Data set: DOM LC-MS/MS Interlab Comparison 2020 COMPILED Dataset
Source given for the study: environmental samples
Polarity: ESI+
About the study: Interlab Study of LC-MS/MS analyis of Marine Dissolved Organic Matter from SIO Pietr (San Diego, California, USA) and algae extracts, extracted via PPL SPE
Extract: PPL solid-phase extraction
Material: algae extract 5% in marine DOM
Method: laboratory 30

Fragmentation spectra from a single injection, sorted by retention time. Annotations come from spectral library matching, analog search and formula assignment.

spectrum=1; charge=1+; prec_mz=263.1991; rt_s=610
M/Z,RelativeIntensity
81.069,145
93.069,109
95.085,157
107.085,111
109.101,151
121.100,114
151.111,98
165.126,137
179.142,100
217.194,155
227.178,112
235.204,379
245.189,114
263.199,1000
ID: Ion formula C17H27O2+; adduct and structure open. Confidence 1.00.
Fragment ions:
  263.199: C17H27O2+ (precursor)
  245.189: C17H25O+
  235.204: C16H27O+
  227.178: C17H23+
  217.194: C16H25+
  179.142: C12H19O+
  165.126: C11H17O+
  151.111: C10H15O+
  121.100: C9H13+
  109.101: C8H13+
  107.085: C8H11+
  95.085: C7H11+
  93.069: C7H9+
  81.069: C6H9+

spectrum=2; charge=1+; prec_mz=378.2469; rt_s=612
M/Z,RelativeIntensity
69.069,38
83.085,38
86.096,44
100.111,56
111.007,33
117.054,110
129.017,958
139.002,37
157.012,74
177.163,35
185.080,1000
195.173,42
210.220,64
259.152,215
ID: Tributyl citrate, CCCCOC(=O)CC(O)(CC(=O)OCCCC)C(=O)OCCCC or a close isomer (C18H32O7, [M+NH4]+). Confidence 1.00.
Fragment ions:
  259.152: C13H23O5+
  210.220: C14H28N+
  195.173: C13H23O+
  185.080: C9H13O4+
  157.012: C6H5O5+
  129.017: C5H5O4+
  117.054: C5H9O3+
Candidates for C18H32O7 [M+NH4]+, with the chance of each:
  Tributyl citrate, CCCCOC(=O)CC(O)(CC(=O)OCCCC)C(=O)OCCCC (0.29)
  tris(2-methylpropyl) 2-hydroxypropane-1,2,3-tricarboxylate, CC(C)COC(=O)CC(O)(CC(=O)OCC(C)C)C(=O)OCC(C)C (0.05)
  something else (0.66)

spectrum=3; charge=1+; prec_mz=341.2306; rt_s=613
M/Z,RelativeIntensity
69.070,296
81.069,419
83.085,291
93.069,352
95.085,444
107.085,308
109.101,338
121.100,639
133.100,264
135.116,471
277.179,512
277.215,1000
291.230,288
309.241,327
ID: Level 3: related to the [M+H]+ ion of Nephromopsic acid, CCCCCCCCCCCCCC1OC(=O)C(C)C1C(=O)O, with +O -H2 (+13.9793 Da). That gives C19H32O5 ([M+H]+). Treat the relationship as a lead only.
Fragment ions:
  277.215: C18H29O2+
  135.116: C10H15+
  133.100: C10H13+
  121.100: C9H13+
  109.101: C8H13+
  107.085: C8H11+
  95.085: C7H11+
  93.069: C7H9+
  83.085: C6H11+
  81.069: C6H9+
  69.070: C5H9+

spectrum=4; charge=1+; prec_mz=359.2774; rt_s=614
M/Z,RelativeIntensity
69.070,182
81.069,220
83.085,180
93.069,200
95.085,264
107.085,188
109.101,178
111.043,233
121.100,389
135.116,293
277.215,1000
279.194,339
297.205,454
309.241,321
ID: C20H39O5+; most likely C20H38O5 as [M+H]+. No structure assigned. Confidence 0.98.
Fragment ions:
  309.241: C19H33O3+
  297.205: C17H29O4+
  279.194: C17H27O3+
  277.215: C18H29O2+
  135.116: C10H15+
  121.100: C9H13+
  111.043: C6H7O2+
  109.101: C8H13+
  107.085: C8H11+
  95.085: C7H11+
  93.069: C7H9+
  83.085: C6H11+
  81.069: C6H9+
  69.070: C5H9+

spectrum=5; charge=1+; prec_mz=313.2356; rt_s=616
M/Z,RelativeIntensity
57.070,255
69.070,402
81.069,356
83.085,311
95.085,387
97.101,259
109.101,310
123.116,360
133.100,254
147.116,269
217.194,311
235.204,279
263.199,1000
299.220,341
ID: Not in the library, but it fragments like Acaranoic acid (CCCCCCCCCCC1CC(C(=O)O)C(C)C(=O)O1) offset by +14.0157 = +CH2. Ion C18H33O4+, neutral C18H32O4. The formula is firmer than the structure.
Fragment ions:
  263.199: C17H27O2+
  235.204: C16H27O+
  217.194: C16H25+
  147.116: C11H15+
  133.100: C10H13+
  123.116: C9H15+
  109.101: C8H13+
  97.101: C7H13+
  95.085: C7H11+
  83.085: C6H11+
  81.069: C6H9+
  69.070: C5H9+
  57.070: C4H9+

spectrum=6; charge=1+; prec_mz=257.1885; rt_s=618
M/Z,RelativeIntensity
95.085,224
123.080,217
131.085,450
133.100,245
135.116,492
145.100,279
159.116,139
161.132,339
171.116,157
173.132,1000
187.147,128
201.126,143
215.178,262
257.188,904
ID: Ion formula C18H25O+; adduct and structure open. Confidence 1.00.
Fragment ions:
  257.188: C18H25O+ (precursor)
  215.178: C16H23+
  201.126: C14H17O+
  187.147: C14H19+
  173.132: C13H17+
  171.116: C13H15+
  161.132: C12H17+
  159.116: C12H15+
  145.100: C11H13+
  135.116: C10H15+
  133.100: C10H13+
  131.085: C10H11+
  123.080: C8H11O+
  95.085: C7H11+

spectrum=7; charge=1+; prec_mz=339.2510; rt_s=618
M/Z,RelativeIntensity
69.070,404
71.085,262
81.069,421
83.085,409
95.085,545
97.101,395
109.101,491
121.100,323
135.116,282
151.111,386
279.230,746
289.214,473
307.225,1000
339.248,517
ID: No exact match. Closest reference: FA 18:1;O methyl ester ([M+H-H2O]+ 295.2632), shifted by +43.9898 (+CO2). Ion formula C20H35O4+. The link is tentative.
Fragment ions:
  339.248: C20H35O4+ (precursor)
  307.225: C19H31O3+
  289.214: C19H29O2+
  151.111: C10H15O+
  135.116: C10H15+
  121.100: C9H13+
  109.101: C8H13+
  97.101: C7H13+
  95.085: C7H11+
  83.085: C6H11+
  81.069: C6H9+
  71.085: C5H11+
  69.070: C5H9+

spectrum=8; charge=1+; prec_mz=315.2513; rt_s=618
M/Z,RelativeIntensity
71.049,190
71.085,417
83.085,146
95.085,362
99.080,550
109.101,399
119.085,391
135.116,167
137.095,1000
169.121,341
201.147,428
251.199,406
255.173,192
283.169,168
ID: C18H35O4+; most likely C18H34O4 as [M+H]+. No structure assigned. Confidence 0.98.
Fragment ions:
  251.199: C16H27O2+
  201.147: C11H21O3+
  169.121: C10H17O2+
  137.095: C9H13O+
  135.116: C10H15+
  119.085: C9H11+
  109.101: C8H13+
  99.080: C6H11O+
  95.085: C7H11+
  83.085: C6H11+
  71.085: C5H11+
  71.049: C4H7O+

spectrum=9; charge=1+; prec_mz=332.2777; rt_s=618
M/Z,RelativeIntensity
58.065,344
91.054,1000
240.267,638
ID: Ion formula C18H38NO4+; adduct and structure open. Confidence 0.99.
Fragment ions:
  240.267: C16H34N+
  91.054: C7H7+

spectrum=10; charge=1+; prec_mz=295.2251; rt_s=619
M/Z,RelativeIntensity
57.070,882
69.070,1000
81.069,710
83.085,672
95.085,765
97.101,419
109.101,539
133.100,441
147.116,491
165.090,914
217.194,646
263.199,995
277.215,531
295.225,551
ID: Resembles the [M+H]+ spectrum of FA 18:2 (m/z 281.2475); the precursor differs by +O -H2. Formula C18H30O3, [M+H]+. The formula is firmer than the structure.
Fragment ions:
  295.225: C18H31O3+ (precursor)
  277.215: C18H29O2+
  165.090: C10H13O2+
  147.116: C11H15+
  133.100: C10H13+
  109.101: C8H13+
  97.101: C7H13+
  95.085: C7H11+
  83.085: C6H11+
  81.069: C6H9+
  69.070: C5H9+
  57.070: C4H9+

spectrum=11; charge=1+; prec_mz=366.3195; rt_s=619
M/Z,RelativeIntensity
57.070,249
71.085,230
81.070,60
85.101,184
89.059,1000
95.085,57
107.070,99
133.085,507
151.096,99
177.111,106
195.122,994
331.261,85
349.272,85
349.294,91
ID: C19H44NO5+; most likely C19H40O5 as [M+NH4]+. No structure assigned. Class: Organooxygen compounds. Confidence 0.96.
Fragment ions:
  349.294: C19H41O5+
  195.122: C8H19O5+
  151.096: C6H15O4+
  107.070: C4H11O3+
  95.085: C7H11+
  85.101: C6H13+
  81.070: C6H9+
  71.085: C5H11+
  57.070: C4H9+
Candidates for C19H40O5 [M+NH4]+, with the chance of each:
  2-[2-[2-(2-undecoxyethoxy)ethoxy]ethoxy]ethanol, CCCCCCCCCCCOCCOCCOCCOCCO (0.50)
  2-[2-[2-[2-(9-methyldecoxy)ethoxy]ethoxy]ethoxy]ethanol, CC(C)CCCCCCCCOCCOCCOCCOCCO (0.04)
  something else (0.46)

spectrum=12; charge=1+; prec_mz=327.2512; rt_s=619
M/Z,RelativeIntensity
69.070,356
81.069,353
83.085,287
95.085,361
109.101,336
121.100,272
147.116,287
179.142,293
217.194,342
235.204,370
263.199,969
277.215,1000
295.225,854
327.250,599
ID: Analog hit: FA 18:1;O methyl ester | [M+H-H2O]+ | delta +31.9898 | +O2. That gives C19H35O4+. The link is tentative.
Fragment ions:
  327.250: C19H35O4+ (precursor)
  295.225: C18H31O3+
  277.215: C18H29O2+
  179.142: C12H19O+
  147.116: C11H15+
  121.100: C9H13+
  109.101: C8H13+
  95.085: C7H11+
  83.085: C6H11+
  81.069: C6H9+
  69.070: C5H9+

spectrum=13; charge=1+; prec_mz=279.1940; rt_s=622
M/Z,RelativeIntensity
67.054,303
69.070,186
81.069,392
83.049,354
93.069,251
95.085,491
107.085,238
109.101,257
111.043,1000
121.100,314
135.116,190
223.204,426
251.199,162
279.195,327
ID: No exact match. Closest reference: FA 18:4 ([M+H]+ 277.2162), shifted by +1.9793 (+O -CH2). Likely C17H26O3, observed as [M+H]+. The scaffold is a hypothesis.
Fragment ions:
  279.195: C17H27O3+ (precursor)
  135.116: C10H15+
  121.100: C9H13+
  111.043: C6H7O2+
  109.101: C8H13+
  107.085: C8H11+
  95.085: C7H11+
  93.069: C7H9+
  83.049: C5H7O+
  81.069: C6H9+
  69.070: C5H9+
  67.054: C5H7+

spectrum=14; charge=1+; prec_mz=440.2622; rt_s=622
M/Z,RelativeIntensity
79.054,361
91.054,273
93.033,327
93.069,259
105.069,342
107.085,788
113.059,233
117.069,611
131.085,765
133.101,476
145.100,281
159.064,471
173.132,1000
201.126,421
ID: C23H38NO7+; most likely C23H34O7 as [M+NH4]+. No structure assigned. Confidence 0.99.
Fragment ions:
  201.126: C14H17O+
  173.132: C13H17+
  159.064: C7H11O4+
  145.100: C11H13+
  133.101: C10H13+
  131.085: C10H11+
  117.069: C9H9+
  113.059: C6H9O2+
  107.085: C8H11+
  105.069: C8H9+
  93.069: C7H9+
  93.033: C6H5O+
  91.054: C7H7+
  79.054: C6H7+

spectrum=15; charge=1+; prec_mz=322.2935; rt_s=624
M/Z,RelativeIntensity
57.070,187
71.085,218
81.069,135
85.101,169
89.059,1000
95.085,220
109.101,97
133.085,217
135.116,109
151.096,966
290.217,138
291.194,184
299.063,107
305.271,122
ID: C17H40NO4+; most likely C17H36O4 as [M+NH4]+. No structure assigned. Confidence 0.95.
Fragment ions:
  151.096: C6H15O4+
  135.116: C10H15+
  109.101: C8H13+
  95.085: C7H11+
  85.101: C6H13+
  81.069: C6H9+
  71.085: C5H11+
  57.070: C4H9+
Candidates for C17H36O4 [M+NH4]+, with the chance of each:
  2-[2-(2-undecoxyethoxy)ethoxy]ethanol, CCCCCCCCCCCOCCOCCOCCO (0.47)
  something else (0.53)

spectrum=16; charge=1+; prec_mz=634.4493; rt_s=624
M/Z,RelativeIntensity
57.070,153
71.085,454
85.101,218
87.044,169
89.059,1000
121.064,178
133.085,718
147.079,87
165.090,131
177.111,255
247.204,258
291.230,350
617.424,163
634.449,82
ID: Nonoxynol-9, C33H60O10, [M+NH4]+, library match (level 2). SMILES CCCCCCCCCc1ccc(OCCOCCOCCOCCOCCOCCOCCOCCOCCO)cc1.
Fragment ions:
  634.449: C33H64NO10+ (precursor)
  617.424: C33H61O10+
  291.230: C19H31O2+ (*CCOCCOc1ccc(CCCCCCCCC)cc1)
  247.204: C17H27O+ (*CCOc1ccc(CCCCCCCCC)cc1)
  177.111: C8H17O4+ (*CCOCCOCCOCCO)
  165.090: C10H13O2+
  147.079: C10H11O+
  133.085: C6H13O3+ (*CCOCCOCCO)
  121.064: C8H9O+
  89.059: C4H9O2+ (*CCOCCO)
  87.044: C4H7O2+
  85.101: C6H13+ (*CCCCCC)
  71.085: C5H11+ (*CCCCC)
  57.070: C4H9+ (*CCCC)

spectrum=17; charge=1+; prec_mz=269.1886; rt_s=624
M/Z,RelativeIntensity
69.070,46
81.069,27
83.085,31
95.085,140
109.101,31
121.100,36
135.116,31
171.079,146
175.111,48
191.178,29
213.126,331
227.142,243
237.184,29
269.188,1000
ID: Ion formula C19H25O+; adduct and structure open. Confidence 0.99.
Fragment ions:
  269.188: C19H25O+ (precursor)
  227.142: C16H19O+
  213.126: C15H17O+
  175.111: C12H15O+
  171.079: C12H11O+
  135.116: C10H15+
  121.100: C9H13+
  109.101: C8H13+
  95.085: C7H11+
  83.085: C6H11+
  81.069: C6H9+
  69.070: C5H9+
Candidates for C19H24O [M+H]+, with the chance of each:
  CC1CCCC2(C)C1=CC(=O)c1cc(C(C)C)ccc12 (0.10)
  something else (0.90)

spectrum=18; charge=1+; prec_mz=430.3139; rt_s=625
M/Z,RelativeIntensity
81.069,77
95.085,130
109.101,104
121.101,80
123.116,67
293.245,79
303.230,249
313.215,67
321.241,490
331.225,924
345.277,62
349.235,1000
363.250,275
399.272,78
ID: C23H44NO6+; most likely C23H40O6 as [M+NH4]+. No structure assigned. Confidence 0.96.
Fragment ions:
  399.272: C22H39O6+
  363.250: C22H35O4+
  349.235: C21H33O4+
  331.225: C21H31O3+
  321.241: C20H33O3+
  313.215: C21H29O2+
  303.230: C20H31O2+
  293.245: C19H33O2+
  123.116: C9H15+
  121.101: C9H13+
  109.101: C8H13+
  95.085: C7H11+
  81.069: C6H9+

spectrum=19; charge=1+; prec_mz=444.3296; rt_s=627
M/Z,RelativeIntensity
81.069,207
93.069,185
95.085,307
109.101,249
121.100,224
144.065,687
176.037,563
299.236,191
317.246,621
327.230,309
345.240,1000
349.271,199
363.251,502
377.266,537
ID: Ion formula C24H46NO6+; adduct and structure open. Confidence 1.00.
Fragment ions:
  377.266: C23H37O4+
  363.251: C22H35O4+
  349.271: C22H37O3+
  345.240: C22H33O3+
  327.230: C22H31O2+
  317.246: C21H33O2+
  299.236: C21H31O+
  121.100: C9H13+
  109.101: C8H13+
  95.085: C7H11+
  93.069: C7H9+
  81.069: C6H9+

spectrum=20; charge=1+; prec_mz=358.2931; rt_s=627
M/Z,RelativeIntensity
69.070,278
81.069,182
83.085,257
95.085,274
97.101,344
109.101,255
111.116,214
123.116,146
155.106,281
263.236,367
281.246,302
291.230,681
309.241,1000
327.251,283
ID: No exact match. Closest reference: Nephromopsic acid, CCCCCCCCCCCCCC1OC(=O)C(C)C1C(=O)O ([M+NH4]+ 344.2795), shifted by +14.0157 (+CH2). Formula C20H36O4, [M+NH4]+. The scaffold is a hypothesis.
Fragment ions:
  327.251: C19H35O4+
  309.241: C19H33O3+
  291.230: C19H31O2+
  281.246: C18H33O2+
  263.236: C18H31O+
  123.116: C9H15+
  111.116: C8H15+
  109.101: C8H13+
  97.101: C7H13+
  95.085: C7H11+
  83.085: C6H11+
  81.069: C6H9+
  69.070: C5H9+

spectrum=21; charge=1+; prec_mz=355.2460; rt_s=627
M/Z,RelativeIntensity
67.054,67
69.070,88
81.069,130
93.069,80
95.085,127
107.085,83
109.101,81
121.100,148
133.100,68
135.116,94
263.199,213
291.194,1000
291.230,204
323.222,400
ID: C20H35O5+; most likely C20H34O5 as [M+H]+. No structure assigned. Confidence 0.93.
Fragment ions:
  291.230: C19H31O2+
  291.194: C18H27O3+
  263.199: C17H27O2+
  135.116: C10H15+
  133.100: C10H13+
  121.100: C9H13+
  109.101: C8H13+
  107.085: C8H11+
  95.085: C7H11+
  93.069: C7H9+
  81.069: C6H9+
  69.070: C5H9+
  67.054: C5H7+

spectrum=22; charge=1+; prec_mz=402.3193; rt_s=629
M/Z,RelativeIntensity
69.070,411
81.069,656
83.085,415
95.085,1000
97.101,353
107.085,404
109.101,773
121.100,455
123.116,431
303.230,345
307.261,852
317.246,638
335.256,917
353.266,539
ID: C22H44NO5+; most likely C22H40O5 as [M+NH4]+. No structure assigned. Confidence 0.95.
Fragment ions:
  353.266: C21H37O4+
  335.256: C21H35O3+
  317.246: C21H33O2+
  307.261: C20H35O2+
  303.230: C20H31O2+
  123.116: C9H15+
  121.100: C9H13+
  109.101: C8H13+
  107.085: C8H11+
  97.101: C7H13+
  95.085: C7H11+
  83.085: C6H11+
  81.069: C6H9+
  69.070: C5H9+

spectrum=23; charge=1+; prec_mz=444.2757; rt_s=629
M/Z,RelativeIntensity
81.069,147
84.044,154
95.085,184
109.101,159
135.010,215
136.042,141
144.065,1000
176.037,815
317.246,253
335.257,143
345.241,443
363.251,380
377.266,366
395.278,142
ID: Precursor ion composition C23H42NO5S+; no structure assigned.
Fragment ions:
  395.278: C23H39O5+
  377.266: C23H37O4+
  363.251: C22H35O4+
  345.241: C22H33O3+
  335.257: C21H35O3+
  317.246: C21H33O2+
  176.037: C6H10NO3S+
  144.065: C6H10NO3+
  136.042: C4H10NO2S+
  135.010: C4H7O3S+
  109.101: C8H13+
  95.085: C7H11+
  84.044: C4H6NO+
  81.069: C6H9+

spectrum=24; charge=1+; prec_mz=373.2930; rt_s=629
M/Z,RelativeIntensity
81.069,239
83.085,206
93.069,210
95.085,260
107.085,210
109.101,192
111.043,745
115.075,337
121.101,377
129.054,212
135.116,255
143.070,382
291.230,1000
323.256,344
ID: C21H41O5+; most likely C21H40O5 as [M+H]+. No structure assigned. Confidence 0.95.
Fragment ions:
  323.256: C20H35O3+
  291.230: C19H31O2+
  143.070: C7H11O3+
  135.116: C10H15+
  129.054: C6H9O3+
  121.101: C9H13+
  115.075: C6H11O2+
  111.043: C6H7O2+
  109.101: C8H13+
  107.085: C8H11+
  95.085: C7H11+
  93.069: C7H9+
  83.085: C6H11+
  81.069: C6H9+

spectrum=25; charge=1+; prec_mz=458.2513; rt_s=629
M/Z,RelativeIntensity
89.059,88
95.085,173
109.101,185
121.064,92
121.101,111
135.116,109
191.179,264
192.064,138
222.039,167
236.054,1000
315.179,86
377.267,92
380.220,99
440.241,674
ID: Ion formula C26H36NO6+; adduct and structure open. Confidence 0.99.
Fragment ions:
  440.241: C26H34NO5+
  380.220: C24H30NO3+
  315.179: C16H27O6+
  236.054: C11H10NO5+
  222.039: C10H8NO5+
  192.064: C10H10NO3+
  191.179: C14H23+
  135.116: C10H15+
  121.101: C9H13+
  121.064: C8H9O+
  109.101: C8H13+
  95.085: C7H11+

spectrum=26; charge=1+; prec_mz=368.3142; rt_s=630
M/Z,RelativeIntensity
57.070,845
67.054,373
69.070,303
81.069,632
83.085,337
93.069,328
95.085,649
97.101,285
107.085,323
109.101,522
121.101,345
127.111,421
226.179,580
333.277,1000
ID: C22H42NO3+; most likely C22H41NO3 as [M+H]+. No structure assigned. Confidence 0.76.
Fragment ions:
  333.277: C22H37O2+
  226.179: C13H24NO2+
  127.111: C8H15O+
  121.101: C9H13+
  109.101: C8H13+
  107.085: C8H11+
  97.101: C7H13+
  95.085: C7H11+
  93.069: C7H9+
  83.085: C6H11+
  81.069: C6H9+
  69.070: C5H9+
  67.054: C5H7+
  57.070: C4H9+

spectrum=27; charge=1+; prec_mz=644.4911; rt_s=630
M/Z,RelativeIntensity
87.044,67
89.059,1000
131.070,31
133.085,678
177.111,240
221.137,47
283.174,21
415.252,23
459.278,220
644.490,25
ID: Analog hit: Polidocanol | CCCCCCCCCCCCOCCOCCOCCOCCOCCOCCOCCOCCOCCO | [M+NH4]+ | delta +44.0262 | +C2H4O. That gives C32H66O11 ([M+NH4]+). The formula is firmer than the structure.
Fragment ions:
  644.490: C32H70NO11+ (precursor)
  459.278: C20H43O11+
  415.252: C18H39O10+
  283.174: C12H27O7+
  221.137: C10H21O5+
  177.111: C8H17O4+
  133.085: C6H13O3+
  131.070: C6H11O3+
  89.059: C4H9O2+
  87.044: C4H7O2+

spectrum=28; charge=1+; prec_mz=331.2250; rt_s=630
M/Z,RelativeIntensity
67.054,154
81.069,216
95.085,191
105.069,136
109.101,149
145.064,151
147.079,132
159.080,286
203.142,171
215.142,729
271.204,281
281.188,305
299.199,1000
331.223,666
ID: Ion formula C21H31O3+; adduct and structure open. Confidence 1.00.
Fragment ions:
  331.223: C21H31O3+ (precursor)
  299.199: C20H27O2+
  281.188: C20H25O+
  271.204: C19H27O+
  215.142: C15H19O+
  203.142: C14H19O+
  159.080: C11H11O+
  147.079: C10H11O+
  145.064: C10H9O+
  109.101: C8H13+
  105.069: C8H9+
  95.085: C7H11+
  81.069: C6H9+
  67.054: C5H7+

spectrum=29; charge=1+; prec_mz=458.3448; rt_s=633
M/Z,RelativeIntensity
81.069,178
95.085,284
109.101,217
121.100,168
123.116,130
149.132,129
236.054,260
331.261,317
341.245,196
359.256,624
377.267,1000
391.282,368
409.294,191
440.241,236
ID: C25H48NO6+; most likely C25H44O6 as [M+NH4]+. No structure assigned. Confidence 0.96.
Fragment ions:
  409.294: C24H41O5+
  391.282: C24H39O4+
  377.267: C23H37O4+
  359.256: C23H35O3+
  341.245: C23H33O2+
  331.261: C22H35O2+
  149.132: C11H17+
  123.116: C9H15+
  121.100: C9H13+
  109.101: C8H13+
  95.085: C7H11+
  81.069: C6H9+

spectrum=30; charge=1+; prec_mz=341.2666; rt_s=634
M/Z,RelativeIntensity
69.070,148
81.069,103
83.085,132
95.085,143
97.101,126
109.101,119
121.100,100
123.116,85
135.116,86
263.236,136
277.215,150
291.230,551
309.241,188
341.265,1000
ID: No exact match. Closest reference: FA 18:1;O methyl ester ([M+H-H2O]+ 295.2632), shifted by +46.0055 (+CH2O2). Ion formula C20H37O4+. The link is tentative.
Fragment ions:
  341.265: C20H37O4+ (precursor)
  309.241: C19H33O3+
  291.230: C19H31O2+
  263.236: C18H31O+
  135.116: C10H15+
  123.116: C9H15+
  121.100: C9H13+
  109.101: C8H13+
  97.101: C7H13+
  95.085: C7H11+
  83.085: C6H11+
  81.069: C6H9+
  69.070: C5H9+

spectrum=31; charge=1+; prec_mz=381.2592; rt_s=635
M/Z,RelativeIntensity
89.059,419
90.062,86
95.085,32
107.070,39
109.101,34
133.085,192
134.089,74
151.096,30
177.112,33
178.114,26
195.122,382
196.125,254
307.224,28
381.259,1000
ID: C20H38NaO5+; most likely C20H38O5 as [M+Na]+. No structure assigned. Confidence 0.98.
Fragment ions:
  381.259: C20H38NaO5+ (precursor)
  195.122: C8H19O5+
  151.096: C6H15O4+
  109.101: C8H13+
  107.070: C4H11O3+
  95.085: C7H11+

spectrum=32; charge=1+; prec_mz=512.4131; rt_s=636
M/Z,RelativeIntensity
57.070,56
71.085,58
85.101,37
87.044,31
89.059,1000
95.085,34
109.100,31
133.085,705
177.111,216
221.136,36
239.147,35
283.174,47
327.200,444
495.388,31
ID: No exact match. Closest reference: Polidocanol, CCCCCCCCCCCCOCCOCCOCCOCCOCCOCCOCCOCCOCCO ([M+NH4]+ 600.4681), shifted by -88.0524 (-C4H8O2). Likely C26H54O8, observed as [M+NH4]+. The link is tentative.
Fragment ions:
  327.200: C14H31O8+
  283.174: C12H27O7+
  239.147: C10H23O6+
  177.111: C8H17O4+
  133.085: C6H13O3+
  89.059: C4H9O2+
  87.044: C4H7O2+
  85.101: C6H13+
  71.085: C5H11+
  57.070: C4H9+

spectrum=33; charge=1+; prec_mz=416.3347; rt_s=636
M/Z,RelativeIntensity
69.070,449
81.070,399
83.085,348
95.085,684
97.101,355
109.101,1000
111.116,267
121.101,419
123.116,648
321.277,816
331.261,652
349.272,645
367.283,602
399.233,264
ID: C23H46NO5+; most likely C23H42O5 as [M+NH4]+. No structure assigned. Confidence 0.97.
Fragment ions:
  367.283: C22H39O4+
  349.272: C22H37O3+
  331.261: C22H35O2+
  321.277: C21H37O2+
  123.116: C9H15+
  121.101: C9H13+
  111.116: C8H15+
  109.101: C8H13+
  97.101: C7H13+
  95.085: C7H11+
  83.085: C6H11+
  81.070: C6H9+
  69.070: C5H9+
